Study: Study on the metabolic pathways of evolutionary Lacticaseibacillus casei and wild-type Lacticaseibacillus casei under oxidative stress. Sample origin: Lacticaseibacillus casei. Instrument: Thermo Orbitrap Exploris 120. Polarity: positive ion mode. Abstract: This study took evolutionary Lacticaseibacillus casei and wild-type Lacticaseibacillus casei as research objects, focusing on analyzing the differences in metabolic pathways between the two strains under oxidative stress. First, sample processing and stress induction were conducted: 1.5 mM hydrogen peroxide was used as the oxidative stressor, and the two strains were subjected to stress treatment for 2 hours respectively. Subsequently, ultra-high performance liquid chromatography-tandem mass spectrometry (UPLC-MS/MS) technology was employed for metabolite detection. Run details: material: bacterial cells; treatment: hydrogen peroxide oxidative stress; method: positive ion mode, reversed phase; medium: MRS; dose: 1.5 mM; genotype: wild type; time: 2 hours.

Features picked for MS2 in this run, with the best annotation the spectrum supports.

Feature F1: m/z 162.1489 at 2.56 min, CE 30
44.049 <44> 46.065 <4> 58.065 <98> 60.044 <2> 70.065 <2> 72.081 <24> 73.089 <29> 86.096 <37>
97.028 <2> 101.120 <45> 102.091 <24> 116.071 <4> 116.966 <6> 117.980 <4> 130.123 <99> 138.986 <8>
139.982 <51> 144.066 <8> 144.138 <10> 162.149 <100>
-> Ion formula C8H20NO2+; adduct and structure open. Confidence 0.99.
Peak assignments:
- 44.049 = C2H6N+
- 46.065 = C2H8N+
- 58.065 = C3H8N+
- 72.081 = C4H10N+
- 86.096 = C5H12N+
- 102.091 = C5H12NO+
- 130.123 = C7H16NO+
- 144.138 = C8H18NO+
- 162.149 = precursor

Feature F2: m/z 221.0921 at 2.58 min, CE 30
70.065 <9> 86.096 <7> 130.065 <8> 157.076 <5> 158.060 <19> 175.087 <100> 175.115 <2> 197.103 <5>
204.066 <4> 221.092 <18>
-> C11H13N2O3+; most likely C11H12N2O3 as [M+H]+. No structure assigned. Confidence 0.94.
Chance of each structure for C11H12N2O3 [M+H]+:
- Oxindolylalanine, NC(CC1C(=O)Nc2ccccc21)C(=O)O (50%)
- O=C(O)C1CC2c3ccccc3NOC2N1 (4%)
- 2-(3-amino-2-oxo-3,4-dihydro-1H-quinolin-4-yl)acetic acid, NC1C(=O)Nc2ccccc2C1CC(=O)O (4%)
- O=C(O)C1CC2(O)c3ccccc3NC2N1 (3%)
- none of these (39%)
Peak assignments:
- 70.065 = C4H8N+
- 130.065 = C9H8N+
- 157.076 = C10H9N2+
- 158.060 = C10H8NO+
- 175.087 = C10H11N2O+
- 204.066 = C11H10NO3+
- 221.092 = precursor

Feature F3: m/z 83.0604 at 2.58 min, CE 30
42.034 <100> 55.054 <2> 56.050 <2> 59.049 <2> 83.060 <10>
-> Ion formula C4H7N2+; adduct and structure open. Possibly formed in the source. Confidence 0.99.
Peak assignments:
- 42.034 = C2H4N+
- 83.060 = precursor

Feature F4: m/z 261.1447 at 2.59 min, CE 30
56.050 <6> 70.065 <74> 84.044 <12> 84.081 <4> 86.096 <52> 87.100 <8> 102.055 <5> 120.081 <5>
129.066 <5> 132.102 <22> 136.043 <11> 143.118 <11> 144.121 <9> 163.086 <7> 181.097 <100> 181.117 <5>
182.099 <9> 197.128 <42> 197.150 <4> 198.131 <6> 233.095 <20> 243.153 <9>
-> C11H21N2O5+; most likely C11H20N2O5 as [M+H]+. No structure assigned. Confidence 0.99.
Peak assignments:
- 56.050 = C3H6N+
- 70.065 = C4H8N+
- 84.044 = C4H6NO+
- 84.081 = C5H10N+
- 86.096 = C5H12N+
- 102.055 = C4H8NO2+
- 120.081 = C8H10N+
- 129.066 = C5H9N2O2+
- 132.102 = C6H14NO2+
- 143.118 = C7H15N2O+
- 163.086 = C9H11N2O+
- 181.097 = C9H13N2O2+
- 181.117 = C6H17N2O4+
- 197.128 = C10H17N2O2+

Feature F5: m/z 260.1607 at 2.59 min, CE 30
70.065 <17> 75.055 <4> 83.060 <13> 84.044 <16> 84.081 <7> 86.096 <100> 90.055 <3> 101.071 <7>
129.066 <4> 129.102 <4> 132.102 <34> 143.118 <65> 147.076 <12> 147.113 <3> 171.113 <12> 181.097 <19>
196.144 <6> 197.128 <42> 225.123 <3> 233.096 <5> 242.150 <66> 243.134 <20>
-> C11H22N3O4+; most likely C11H21N3O4 as [M+H]+. No structure assigned. Class: Carboxylic acids and derivatives. Confidence 0.98.
Chance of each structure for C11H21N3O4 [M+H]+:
- Gln-Ile, CCC(C)C(NC(=O)C(N)CCC(N)=O)C(=O)O (13%)
- Gln-Leu, CC(C)CC(NC(=O)C(N)CCC(N)=O)C(=O)O (4%)
- none of these (83%)
Peak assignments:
- 70.065 = C4H8N+
- 83.060 = C4H7N2+
- 84.044 = C4H6NO+
- 84.081 = C5H10N+
- 86.096 = C5H12N+
- 101.071 = C4H9N2O+
- 129.102 = C6H13N2O+
- 132.102 = C6H14NO2+
- 143.118 = C7H15N2O+
- 147.076 = C5H11N2O3+
- 171.113 = C8H15N2O2+
- 181.097 = C9H13N2O2+
- 196.144 = C10H18N3O+
- 197.128 = C10H17N2O2+
- 242.150 = C11H20N3O3+
- 243.134 = C11H19N2O4+
